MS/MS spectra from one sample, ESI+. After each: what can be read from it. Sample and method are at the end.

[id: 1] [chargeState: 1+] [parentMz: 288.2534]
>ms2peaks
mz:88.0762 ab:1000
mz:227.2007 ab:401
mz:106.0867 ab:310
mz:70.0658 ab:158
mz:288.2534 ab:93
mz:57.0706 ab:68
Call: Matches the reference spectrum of Lauryl diethanolamide. Formula C16H33NO3, ion [M+H]+, structure CCCCCCCCCCCC(=O)N(CCO)CCO. Chain isomers are possible. Elutes at 444 s.
Peaks: 288.2534: C16H34NO3+ precursor | 227.2007: C14H27O2+ loss of C2H7NO | 106.0867: C4H12NO2+ loss of C12H22O | 88.0762: C4H10NO+ | 70.0658: C4H8N+

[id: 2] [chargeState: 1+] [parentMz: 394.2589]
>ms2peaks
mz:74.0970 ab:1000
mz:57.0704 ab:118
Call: Composition C22H36NO5+; not identified further. Estimated probability 0.97. Elutes at 444 s.
Peaks: 74.0970: C4H12N+ | 57.0704: C4H9+

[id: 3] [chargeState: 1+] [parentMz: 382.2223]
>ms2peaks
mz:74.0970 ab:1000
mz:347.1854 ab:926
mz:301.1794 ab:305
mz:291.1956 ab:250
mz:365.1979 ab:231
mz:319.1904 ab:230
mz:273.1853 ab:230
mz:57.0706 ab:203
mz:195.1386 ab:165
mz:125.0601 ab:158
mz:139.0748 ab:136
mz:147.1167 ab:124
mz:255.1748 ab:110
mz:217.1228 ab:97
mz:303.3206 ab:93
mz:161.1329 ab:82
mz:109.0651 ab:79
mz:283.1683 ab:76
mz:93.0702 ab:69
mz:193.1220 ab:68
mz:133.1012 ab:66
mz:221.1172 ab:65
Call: Composition C20H32NO6+; not identified further. Estimated probability 1.00. Elutes at 446 s.
Peaks: 365.1979: C20H29O6+ loss of NH3 | 347.1854: C20H27O5+ loss of H2O + NH3 | 319.1904: C19H27O4+ loss of CH5NO2 | 291.1956: C18H27O3+ loss of C2H5NO3 | 273.1853: C18H25O2+ loss of C2H7NO4 | 255.1748: C18H23O+ loss of C2H9NO5 | 221.1172: C13H17O3+ loss of C7H15NO3 | 217.1228: C14H17O2+ loss of C6H15NO4 | 195.1386: C12H19O2+ loss of C8H13NO4 | 193.1220: C12H17O2+ loss of C8H15NO4 | 161.1329: C12H17+ | 147.1167: C11H15+ | 139.0748: C8H11O2+ | 133.1012: C10H13+ | 125.0601: C7H9O2+ | 109.0651: C7H9O+ | 93.0702: C7H9+ | 57.0706: C4H9+

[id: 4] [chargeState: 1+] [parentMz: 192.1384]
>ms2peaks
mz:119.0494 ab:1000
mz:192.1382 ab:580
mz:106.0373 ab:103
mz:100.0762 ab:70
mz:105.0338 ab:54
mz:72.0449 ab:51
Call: Composition C12H18NO+; not identified further. Estimated probability 1.00. Elutes at 451 s.
Peaks: 192.1382: C12H18NO+ precursor | 119.0494: C8H7O+ loss of C4H11N | 105.0338: C7H5O+ loss of C5H13N | 100.0762: C5H10NO+ loss of C7H8 | 72.0449: C3H6NO+ loss of C9H12

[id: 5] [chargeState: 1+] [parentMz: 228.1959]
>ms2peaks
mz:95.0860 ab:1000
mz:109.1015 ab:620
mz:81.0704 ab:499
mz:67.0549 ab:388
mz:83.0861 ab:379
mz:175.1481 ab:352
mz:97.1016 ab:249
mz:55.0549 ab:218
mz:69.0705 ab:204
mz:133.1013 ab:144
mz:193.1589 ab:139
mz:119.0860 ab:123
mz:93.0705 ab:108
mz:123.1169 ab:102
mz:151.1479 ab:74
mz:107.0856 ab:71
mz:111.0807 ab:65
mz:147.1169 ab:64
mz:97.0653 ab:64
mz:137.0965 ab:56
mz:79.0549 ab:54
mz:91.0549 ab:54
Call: Composition C13H26NO2+; not identified further. Estimated probability 1.00. Elutes at 453 s.
Peaks: 193.1589: C13H21O+ loss of H2O + NH3 | 175.1481: C13H19+ loss of 2 H2O + NH3 | 151.1479: C11H19+ loss of C2H7NO2 | 147.1169: C11H15+ loss of C2H11NO2 | 133.1013: C10H13+ loss of C3H13NO2 | 123.1169: C9H15+ loss of C4H11NO2 | 119.0860: C9H11+ loss of C4H15NO2 | 111.0807: C7H11O+ loss of C6H15NO | 109.1015: C8H13+ loss of C5H13NO2 | 107.0856: C8H11+ loss of C5H15NO2 | 97.1016: C7H13+ loss of C6H13NO2 | 97.0653: C6H9O+ loss of C7H17NO | 95.0860: C7H11+ loss of C6H15NO2 | 93.0705: C7H9+ loss of C6H17NO2 | 91.0549: C7H7+ loss of C6H19NO2 | 83.0861: C6H11+ loss of C7H15NO2 | 81.0704: C6H9+ loss of C7H17NO2 | 79.0549: C6H7+ loss of C7H19NO2 | 69.0705: C5H9+ loss of C8H17NO2 | 67.0549: C5H7+ loss of C8H19NO2 | 55.0549: C4H7+ loss of C9H19NO2

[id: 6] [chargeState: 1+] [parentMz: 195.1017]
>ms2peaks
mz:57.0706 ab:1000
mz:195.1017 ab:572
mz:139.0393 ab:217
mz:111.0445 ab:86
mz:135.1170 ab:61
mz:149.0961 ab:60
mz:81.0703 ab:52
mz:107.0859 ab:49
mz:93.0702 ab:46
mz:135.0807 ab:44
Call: Likely formula C11H14O3 ([M+H]+, ion C11H15O3+). Estimated probability 0.93. Elutes at 458 s.
Peaks: 195.1017: C11H15O3+ precursor | 149.0961: C10H13O+ loss of CH2O2 | 139.0393: C7H7O3+ loss of C4H8 | 135.0807: C9H11O+ loss of C2H4O2 | 111.0445: C6H7O2+ loss of C5H8O | 107.0859: C8H11+ loss of C3H4O3 | 93.0702: C7H9+ loss of C4H6O3 | 81.0703: C6H9+ loss of C5H6O3 | 57.0706: C4H9+ loss of C7H6O3

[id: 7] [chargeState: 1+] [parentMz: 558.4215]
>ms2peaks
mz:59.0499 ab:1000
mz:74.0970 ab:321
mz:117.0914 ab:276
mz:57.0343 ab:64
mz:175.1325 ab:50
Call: Composition C27H60NO10+; not identified further. Class: Organooxygen compounds. Estimated probability 0.97. Elutes at 461 s.
Peaks: 175.1325: C9H19O3+ | 117.0914: C6H13O2+ | 59.0499: C3H7O+ | 57.0343: C3H5O+

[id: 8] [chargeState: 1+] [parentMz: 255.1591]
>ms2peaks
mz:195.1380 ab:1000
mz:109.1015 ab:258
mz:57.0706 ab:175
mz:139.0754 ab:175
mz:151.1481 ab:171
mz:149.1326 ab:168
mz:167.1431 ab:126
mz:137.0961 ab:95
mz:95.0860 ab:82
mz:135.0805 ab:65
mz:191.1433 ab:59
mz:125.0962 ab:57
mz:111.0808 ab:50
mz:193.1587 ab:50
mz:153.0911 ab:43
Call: Composition C14H23O4+; not identified further. Estimated probability 0.99. Elutes at 463 s.
Peaks: 195.1380: C12H19O2+ loss of C2H4O2 | 193.1587: C13H21O+ loss of CH2O3 | 191.1433: C13H19O+ loss of CH2O2 + H2O | 167.1431: C11H19O+ loss of C3H4O3 | 153.0911: C9H13O2+ loss of C5H10O2 | 151.1481: C11H19+ loss of C3H4O4 | 149.1326: C11H17+ loss of C3H6O4 | 139.0754: C8H11O2+ loss of C6H12O2 | 137.0961: C9H13O+ loss of C5H10O3 | 135.0805: C9H11O+ loss of C5H12O3 | 125.0962: C8H13O+ loss of C6H10O3 | 111.0808: C7H11O+ loss of C7H12O3 | 109.1015: C8H13+ loss of C6H10O4 | 95.0860: C7H11+ loss of C7H12O4 | 57.0706: C4H9+ loss of C10H14O4

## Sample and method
Source given for the study: environmental samples
Acquired on: Q Exactive HF
Preparation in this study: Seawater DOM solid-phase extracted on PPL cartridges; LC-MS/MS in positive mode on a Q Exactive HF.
This injection: material: seawater dissolved organic matter; method: LC-MS/MS positive mode, Q Exactive HF; setting: ocean cast 43; extract: PPL solid-phase extraction
Project: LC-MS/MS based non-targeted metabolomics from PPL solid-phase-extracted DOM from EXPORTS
